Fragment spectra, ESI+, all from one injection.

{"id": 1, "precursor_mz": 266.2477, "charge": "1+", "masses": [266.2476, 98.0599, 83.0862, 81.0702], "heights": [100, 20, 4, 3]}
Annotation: The ion is C17H32NO+. Confidence 0.99. RT 10.4 min.
Fragment ions: 266.2476 = precursor; 98.0599 = C5H8NO+ (loss of C12H24); 83.0862 = C6H11+ (loss of C11H21NO); 81.0702 = C6H9+ (loss of C11H23NO)

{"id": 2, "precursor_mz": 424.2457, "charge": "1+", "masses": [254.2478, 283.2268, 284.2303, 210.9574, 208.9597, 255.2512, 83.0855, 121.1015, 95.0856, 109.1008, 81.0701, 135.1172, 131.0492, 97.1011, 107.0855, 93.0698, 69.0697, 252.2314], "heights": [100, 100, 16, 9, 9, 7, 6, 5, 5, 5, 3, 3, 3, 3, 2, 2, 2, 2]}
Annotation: Fragments are those of a lysophosphatidylethanolamine. Mass fits LPE 14:1, C19H38NO7P, as [M+H]+. The chain is known only by its carbons and double bonds. RT 10.5 min.
Fragment ions: 283.2268 = C17H31O3+ (loss of C2H8NO4P); 254.2478 = C16H32NO+ (loss of C3H7O6P); 121.1015 = C9H13+; 109.1008 = C8H13+; 95.0856 = C7H11+; 83.0855 = C6H11+

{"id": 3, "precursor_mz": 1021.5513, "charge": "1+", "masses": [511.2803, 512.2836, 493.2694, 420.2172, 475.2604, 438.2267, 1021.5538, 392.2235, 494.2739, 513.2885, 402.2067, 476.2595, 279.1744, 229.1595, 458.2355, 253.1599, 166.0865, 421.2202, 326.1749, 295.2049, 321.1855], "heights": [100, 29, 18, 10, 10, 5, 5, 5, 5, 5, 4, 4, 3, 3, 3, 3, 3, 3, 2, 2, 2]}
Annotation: The ion is C58H77N4O12+. Confidence 0.96. RT 9.8 min.
Fragment ions: 1021.5538 = precursor; 511.2803 = C29H39N2O6+; 493.2694 = C29H37N2O5+; 438.2267 = C26H32NO5+; 392.2235 = C25H30NO3+

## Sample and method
Species: Pseudoalteromonas
Mass spectrometer: impact II
Sample metadata: extract: dried (lyophilized) material; material: bacterial culture from coral isolate
Tags: microbeMAAST, Burkholderia, Virbrio
